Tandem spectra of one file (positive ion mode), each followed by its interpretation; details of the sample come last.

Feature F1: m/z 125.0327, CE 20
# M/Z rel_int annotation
54.033 1.00 C3H4N+
55.017 0.89 C3H3O+
43.018 0.32 C2H3O+
109.074 0.32
44.048 0.27
65.026 0.26
82.030 0.25 C4H4NO+
55.037 0.22
42.034 0.20 C2H4N+
52.003 0.05
61.058 0.05
Call: Composition C5H5N2O2+; not identified further. RT 1.9 min.

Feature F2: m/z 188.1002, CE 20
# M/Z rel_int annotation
84.079 1.00 C5H10N+
57.069 0.93 C4H9+
60.055 0.71
56.049 0.69 C3H6N+
43.028 0.67
67.054 0.50 C5H7+
55.054 0.46 C4H7+
43.017 0.41 C2H3O+
188.100 0.34
57.032 0.30
70.065 0.28 C4H8N+
42.032 0.27 C2H4N+
84.042 0.26
85.067 0.21
120.048 0.20
41.040 0.20 C3H5+
84.063 0.19
57.045 0.17 C2H5N2+
130.045 0.17
44.049 0.16 C2H6N+
67.028 0.16 C3H3N2+
141.067 0.10 C6H9N2O2+
Call: Likely formula C7H13N3O3 ([M+H]+, ion C7H14N3O3+). RT 1.9 min.
Possible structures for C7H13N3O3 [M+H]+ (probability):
- 6-(diaminomethylideneamino)-2-oxohexanoic acid, NC(N)=NCCCCC(=O)C(=O)O: 22%
- 5-guanidino-3-methyl-2-oxopentanoic acid, CC(CCNC(=N)N)C(=O)C(=O)O: 14%
- none of these: 64%

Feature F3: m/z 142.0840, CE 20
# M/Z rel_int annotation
68.048 1.00 C4H6N+
142.083 0.38
56.049 0.37 C3H6N+
42.033 0.24 C2H4N+
41.038 0.23 C3H5+
69.052 0.18
96.078 0.14 C6H10N+
53.038 0.13 C4H5+
55.053 0.12 C4H7+
114.055 0.12
43.017 0.06
55.017 0.05
114.090 0.05
84.080 0.05 C5H10N+
Call: Level 3: related to the [M+H]+ ion of 1-(dimethylamino)cyclopropanecarboxylic acid, CN(C)C1(C(=O)O)CC1, with +C (+12.0000 Da). Formula C7H11NO2, [M+H]+. The scaffold is a hypothesis. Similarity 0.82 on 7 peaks. RT 1.9 min.

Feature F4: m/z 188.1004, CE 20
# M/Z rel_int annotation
43.028 1.00
43.017 0.96 C2H3O+
130.048 0.63 C5H8NO3+
56.049 0.53 C3H6N+
84.080 0.52 C5H10N+
60.056 0.48
67.055 0.45 C5H7+
41.037 0.45 C3H5+
44.049 0.45 C2H6N+
57.069 0.44 C4H9+
85.062 0.28
57.062 0.27
55.054 0.23 C4H7+
51.022 0.20 C4H3+
56.060 0.18
147.115 0.17
68.048 0.08 C4H6N+
59.955 0.04
61.886 0.04
133.017 0.04
184.011 0.04
Call: Likely formula C7H13N3O3 ([M+H]+, ion C7H14N3O3+). RT 1.9 min.
Possible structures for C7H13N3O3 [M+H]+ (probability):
- 6-(diaminomethylideneamino)-2-oxohexanoic acid, NC(N)=NCCCCC(=O)C(=O)O: 22%
- 5-guanidino-3-methyl-2-oxopentanoic acid, CC(CCNC(=N)N)C(=O)C(=O)O: 14%
- none of these: 64%

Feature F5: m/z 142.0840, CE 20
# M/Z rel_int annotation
68.048 1.00 C4H6N+
56.049 0.18 C3H6N+
42.033 0.12 C2H4N+
96.079 0.11 C6H10N+
54.045 0.07
41.037 0.07 C3H5+
142.084 0.06 C7H12NO2+ (precursor)
53.000 0.05
56.060 0.05
70.065 0.04 C4H8N+
80.048 0.04 C5H6N+
42.041 0.04
Call: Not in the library, but it fragments like 1-(dimethylamino)cyclopropanecarboxylic acid (CN(C)C1(C(=O)O)CC1) offset by +12.0000 = +C. Formula C7H11NO2, [M+H]+. The formula is firmer than the structure. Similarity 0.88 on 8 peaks. RT 1.9 min.

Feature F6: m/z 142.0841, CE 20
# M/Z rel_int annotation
68.048 1.00 C4H6N+
56.048 0.27 C3H6N+
42.034 0.18 C2H4N+
96.078 0.18
41.038 0.16 C3H5+
114.052 0.12
142.086 0.11 C7H12NO2+ (precursor)
69.050 0.08
86.059 0.07
70.067 0.07 C4H8N+
100.075 0.06
57.053 0.04
40.018 0.04
54.036 0.03
Call: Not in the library, but it fragments like 1-(dimethylamino)cyclopropanecarboxylic acid (CN(C)C1(C(=O)O)CC1) offset by +12.0000 = +C. That gives C7H11NO2 ([M+H]+). The link is tentative. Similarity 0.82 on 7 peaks. RT 1.9 min.

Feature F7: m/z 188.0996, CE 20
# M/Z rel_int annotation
67.053 1.00 C5H7+
41.038 0.70 C3H5+
56.049 0.69 C3H6N+
84.080 0.68 C5H10N+
85.065 0.65 C5H9O+
43.017 0.56 C2H3O+
57.068 0.50 C4H9+
43.028 0.42
60.055 0.36
46.065 0.27 C2H8N+
42.033 0.22 C2H4N+
60.043 0.21 C2H6NO+
84.042 0.21
53.038 0.20 C4H5+
57.033 0.20 C3H5O+
96.081 0.20 C6H10N+
56.057 0.19
65.038 0.18 C5H5+
55.018 0.18 C3H3O+
97.073 0.17
44.035 0.17
70.064 0.14 C4H8N+
Call: Likely formula C7H13N3O3 ([M+H]+, ion C7H14N3O3+). RT 1.9 min.
Possible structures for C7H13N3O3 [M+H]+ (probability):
- 6-(diaminomethylideneamino)-2-oxohexanoic acid, NC(N)=NCCCCC(=O)C(=O)O: 22%
- 5-guanidino-3-methyl-2-oxopentanoic acid, CC(CCNC(=N)N)C(=O)C(=O)O: 14%
- none of these: 64%

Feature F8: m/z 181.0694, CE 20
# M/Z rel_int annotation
124.049 1.00 C5H6N3O+
181.070 0.63 C7H9N4O2+ (precursor)
42.034 0.59 C2H4N+
56.048 0.32 C3H6N+
168.035 0.26
138.066 0.24 C6H8N3O+
58.027 0.22
154.071 0.19
54.034 0.17 C3H4N+
96.055 0.15 C4H6N3+
43.029 0.13
43.020 0.12
55.028 0.11 C2H3N2+
53.038 0.11 C4H5+
125.051 0.11
55.018 0.11 C3H3O+
57.033 0.11 C3H5O+
69.043 0.10 C3H5N2+
82.065 0.10 C5H8N+
83.022 0.10 C3H3N2O+
67.022 0.07
83.047 0.06
Call: Likely formula C7H8N4O2 ([M+H]+, ion C7H9N4O2+). RT 1.9 min.
Possible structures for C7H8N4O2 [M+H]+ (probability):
- 1,8-dimethyl-3,7-dihydropurine-2,6-dione, Cc1nc2[nH]c(=O)n(C)c(=O)c2[nH]1: 16%
- 3,6-dimethyl-7,9-dihydropurine-2,8-dione, Cc1nc(=O)n(C)c2[nH]c(=O)[nH]c12: 13%
- Paraxanthine, Cn1c(O)nc2ncn(C)c2c1=O: 12%
- 1,7-dimethyl-9H-purine-6,8-dione, Cn1cnc2[nH]c(=O)n(C)c2c1=O: 6%
- none of these: 53%

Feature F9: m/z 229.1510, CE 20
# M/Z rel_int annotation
70.064 1.00 C4H8N+
229.151 0.54 C11H21N2O3+ (precursor)
58.065 0.42 C3H8N+
142.082 0.19
88.040 0.17 C3H6NO2+
60.079 0.17 C3H10N+
43.017 0.13 C2H3O+
196.058 0.12
169.095 0.11 C8H13N2O2+
72.078 0.10
116.070 0.09 C5H10NO2+
115.097 0.08
59.076 0.08
61.084 0.08
41.039 0.07 C3H5+
57.070 0.07 C4H9+
56.048 0.07 C3H6N+
148.036 0.06
151.037 0.06
69.033 0.05 C4H5O+
44.049 0.05 C2H6N+
96.081 0.05 C6H10N+
Call: Composition C11H21N2O3+; not identified further. Likely class: Carboxylic acids and derivatives. RT 2.0 min.
Possible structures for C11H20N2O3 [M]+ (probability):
- Tmap, CC(C(=O)N1CCCC1C(=O)[O-])[N+](C)(C)C: 10%
- none of these: 90%

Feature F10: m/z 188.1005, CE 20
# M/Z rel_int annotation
43.017 1.00 C2H3O+
43.029 0.90
84.079 0.76 C5H10N+
60.054 0.74
56.049 0.62 C3H6N+
41.037 0.52 C3H5+
67.053 0.42 C5H7+
84.043 0.34 C4H6NO+
41.049 0.23
42.033 0.22 C2H4N+
46.065 0.21 C2H8N+
85.063 0.21
130.048 0.19 C5H8NO3+
55.053 0.18 C4H7+
126.088 0.17
79.018 0.16 C5H3O+
43.054 0.14 C3H7+
58.073 0.10
67.070 0.06
58.082 0.04
154.012 0.04
159.143 0.04
Call: Likely formula C7H13N3O3 ([M+H]+, ion C7H14N3O3+). RT 2.0 min.
Possible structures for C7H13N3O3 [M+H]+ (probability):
- 6-(diaminomethylideneamino)-2-oxohexanoic acid, NC(N)=NCCCCC(=O)C(=O)O: 22%
- 5-guanidino-3-methyl-2-oxopentanoic acid, CC(CCNC(=N)N)C(=O)C(=O)O: 14%
- none of these: 64%

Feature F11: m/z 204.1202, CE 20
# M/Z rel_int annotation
85.028 1.00 C4H5O2+
60.080 0.84 C3H10N+
43.017 0.62 C2H3O+
57.033 0.19 C3H5O+
58.065 0.11 C3H8N+
42.033 0.10 C2H4N+
44.049 0.10 C2H6N+
100.075 0.09 C5H10NO+
204.120 0.08 C9H18NO4+ (precursor)
61.084 0.08
86.030 0.06
59.071 0.05
84.081 0.05 C5H10N+
145.048 0.04 C6H9O4+
144.100 0.04 C7H14NO2+
45.057 0.04
56.049 0.04
126.090 0.04
58.035 0.03
Call: Composition C9H18NO4+; not identified further. Likely class: Fatty Acyls. RT 2.0 min.

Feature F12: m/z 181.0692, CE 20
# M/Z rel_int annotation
181.070 1.00 C7H9N4O2+ (precursor)
42.033 0.62 C2H4N+
124.049 0.55 C5H6N3O+
54.033 0.37 C3H4N+
55.029 0.35 C2H3N2+
58.028 0.35 C2H4NO+
69.044 0.27 C3H5N2+
150.028 0.25 C6H4N3O2+
138.062 0.23
69.008 0.22 C2HN2O+
92.049 0.20 C6H6N+
54.040 0.14
96.053 0.12 C4H6N3+
139.060 0.11 C5H7N4O+
153.063 0.11
43.017 0.10 C2H3O+
53.039 0.09 C4H5+
68.012 0.09 C3H2NO+
142.058 0.08
42.907 0.07
97.037 0.05
74.876 0.02
Call: Likely formula C7H8N4O2 ([M+H]+, ion C7H9N4O2+). RT 2.0 min.
Possible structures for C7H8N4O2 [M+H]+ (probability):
- 1,8-dimethyl-3,7-dihydropurine-2,6-dione, Cc1nc2[nH]c(=O)n(C)c(=O)c2[nH]1: 16%
- 3,6-dimethyl-7,9-dihydropurine-2,8-dione, Cc1nc(=O)n(C)c2[nH]c(=O)[nH]c12: 13%
- Paraxanthine, Cn1c(O)nc2ncn(C)c2c1=O: 12%
- 1,7-dimethyl-9H-purine-6,8-dione, Cn1cnc2[nH]c(=O)n(C)c2c1=O: 6%
- none of these: 53%

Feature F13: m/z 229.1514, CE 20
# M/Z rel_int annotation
229.152 1.00 C11H21N2O3+ (precursor)
70.064 0.99 C4H8N+
58.064 0.39 C3H8N+
60.080 0.38 C3H10N+
142.085 0.35 C7H12NO2+
44.049 0.27 C2H6N+
56.049 0.16 C3H6N+
170.081 0.15 C8H12NO3+
88.038 0.13 C3H6NO2+
43.017 0.11 C2H3O+
196.055 0.11
53.039 0.10 C4H5+
55.017 0.10 C3H3O+
43.054 0.10 C3H7+
114.052 0.10
41.039 0.09 C3H5+
211.065 0.07
54.035 0.07 C3H4N+
55.060 0.07
116.070 0.07 C5H10NO2+
41.026 0.06
124.073 0.06
Call: Composition C11H21N2O3+; not identified further. Likely class: Carboxylic acids and derivatives. RT 2.0 min.
Possible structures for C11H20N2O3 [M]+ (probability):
- Tmap, CC(C(=O)N1CCCC1C(=O)[O-])[N+](C)(C)C: 10%
- none of these: 90%

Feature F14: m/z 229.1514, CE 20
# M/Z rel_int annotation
70.064 1.00 C4H8N+
229.152 0.85 C11H21N2O3+ (precursor)
58.064 0.46 C3H8N+
60.080 0.43 C3H10N+
142.084 0.35 C7H12NO2+
43.017 0.17 C2H3O+
44.049 0.08 C2H6N+
116.069 0.07 C5H10NO2+
171.073 0.06
88.036 0.06
59.071 0.06
71.067 0.06
196.059 0.06
42.033 0.06 C2H4N+
43.053 0.05 C3H7+
96.079 0.05 C6H10N+
68.048 0.04 C4H6N+
53.002 0.04
41.037 0.04
126.090 0.04
79.054 0.03
55.016 0.03
Call: Composition C11H21N2O3+; not identified further. Likely class: Carboxylic acids and derivatives. RT 2.0 min.
Possible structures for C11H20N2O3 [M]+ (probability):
- Tmap, CC(C(=O)N1CCCC1C(=O)[O-])[N+](C)(C)C: 10%
- none of these: 90%

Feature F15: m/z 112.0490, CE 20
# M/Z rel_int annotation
95.022 1.00 C4H3N2O+
71.026 0.63
41.026 0.62
67.027 0.58 C3H3N2+
42.033 0.45 C2H4N+
43.028 0.43
58.996 0.35
68.011 0.33 C3H2NO+
44.012 0.31 CH2NO+
70.064 0.31
70.027 0.30 C3H4NO+
91.921 0.11
Call: Composition C4H6N3O+; not identified further. RT 2.0 min.

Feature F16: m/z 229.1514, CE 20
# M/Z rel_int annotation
229.152 1.00 C11H21N2O3+ (precursor)
70.064 0.29 C4H8N+
142.084 0.26 C7H12NO2+
58.064 0.22 C3H8N+
60.080 0.22 C3H10N+
44.049 0.06 C2H6N+
116.067 0.04
170.077 0.03
171.076 0.03 C7H11N2O3+
45.034 0.03 C2H5O+
124.074 0.03 C7H10NO+
55.017 0.03 C3H3O+
196.061 0.02
59.072 0.02
143.088 0.02
96.081 0.02 C6H10N+
57.033 0.02 C3H5O+
169.095 0.02 C8H13N2O2+
45.058 0.02
56.049 0.02 C3H6N+
46.028 0.01 CH4NO+
98.059 0.01 C5H8NO+
Call: Composition C11H21N2O3+; not identified further. Likely class: Carboxylic acids and derivatives. RT 2.0 min.
Possible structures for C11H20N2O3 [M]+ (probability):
- Tmap, CC(C(=O)N1CCCC1C(=O)[O-])[N+](C)(C)C: 10%
- none of these: 90%

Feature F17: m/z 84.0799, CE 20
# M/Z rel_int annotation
56.049 1.00 C3H6N+
42.034 0.83 C2H4N+
57.053 0.27
41.039 0.25 C3H5+
44.000 0.24
55.018 0.16
69.058 0.15
64.041 0.04
Call: Composition C5H10N+; not identified further. RT 2.0 min.

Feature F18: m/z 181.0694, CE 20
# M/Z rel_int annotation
181.069 1.00 C7H9N4O2+ (precursor)
42.034 0.62 C2H4N+
124.048 0.59 C5H6N3O+
69.044 0.48 C3H5N2+
55.029 0.34 C2H3N2+
56.048 0.27 C3H6N+
138.064 0.24 C6H8N3O+
142.059 0.19 C5H8N3O2+
54.033 0.15 C3H4N+
43.029 0.12
58.029 0.11 C2H4NO+
54.039 0.09
69.033 0.08 C4H5O+
168.037 0.06
44.050 0.06 C2H6N+
71.024 0.06 C2H3N2O+
51.942 0.06
150.024 0.05
40.018 0.05 C2H2N+
53.023 0.05
107.024 0.05 C5H3N2O+
169.041 0.05
Call: Likely formula C7H8N4O2 ([M+H]+, ion C7H9N4O2+). RT 2.0 min.
Possible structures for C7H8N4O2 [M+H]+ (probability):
- 1,8-dimethyl-3,7-dihydropurine-2,6-dione, Cc1nc2[nH]c(=O)n(C)c(=O)c2[nH]1: 16%
- 3,6-dimethyl-7,9-dihydropurine-2,8-dione, Cc1nc(=O)n(C)c2[nH]c(=O)[nH]c12: 13%
- Paraxanthine, Cn1c(O)nc2ncn(C)c2c1=O: 12%
- 1,7-dimethyl-9H-purine-6,8-dione, Cn1cnc2[nH]c(=O)n(C)c2c1=O: 6%
- none of these: 53%

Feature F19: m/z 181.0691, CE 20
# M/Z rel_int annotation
181.070 1.00 C7H9N4O2+ (precursor)
42.034 0.58 C2H4N+
69.044 0.47 C3H5N2+
55.028 0.47 C2H3N2+
56.048 0.40 C3H6N+
124.049 0.36 C5H6N3O+
142.059 0.22 C5H8N3O2+
138.063 0.19
43.029 0.18
43.018 0.13 C2H3O+
58.029 0.12 C2H4NO+
54.036 0.10
96.054 0.10 C4H6N3+
42.020 0.10
168.037 0.09
83.048 0.08 C5H7O+
163.053 0.06
52.018 0.06 C3H2N+
143.060 0.06
44.036 0.06
53.997 0.06 C2NO+
150.029 0.05 C6H4N3O2+
Call: Likely formula C7H8N4O2 ([M+H]+, ion C7H9N4O2+). RT 2.1 min.
Possible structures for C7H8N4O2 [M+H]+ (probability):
- 1,8-dimethyl-3,7-dihydropurine-2,6-dione, Cc1nc2[nH]c(=O)n(C)c(=O)c2[nH]1: 16%
- 3,6-dimethyl-7,9-dihydropurine-2,8-dione, Cc1nc(=O)n(C)c2[nH]c(=O)[nH]c12: 13%
- Paraxanthine, Cn1c(O)nc2ncn(C)c2c1=O: 12%
- 1,7-dimethyl-9H-purine-6,8-dione, Cn1cnc2[nH]c(=O)n(C)c2c1=O: 6%
- none of these: 53%

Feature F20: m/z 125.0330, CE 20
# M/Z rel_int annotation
55.017 1.00 C3H3O+
54.034 0.76 C3H4N+
42.033 0.61 C2H4N+
69.045 0.43 C3H5N2+
43.039 0.36
54.056 0.34
56.032 0.29
56.048 0.26
55.025 0.25
53.039 0.20 C4H5+
Call: Composition C5H5N2O2+; not identified further. RT 2.1 min.

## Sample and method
Organism: Homo sapiens
Mass spectrometer: Bruker TIMS tof MS
Sample metadata: extract: FASP filtrate; material: urine; chromatography: Reversed phase; Bruker Intensity Solo 1.8 C18-2 (2.1 × 100 mm 1.8 μm 90 Å); factor: Metabolite peak Area; sample source: Urine
Dataset: Evaluation of FASP protocol for a mass spectrometry based multiomics analysis of urine sample
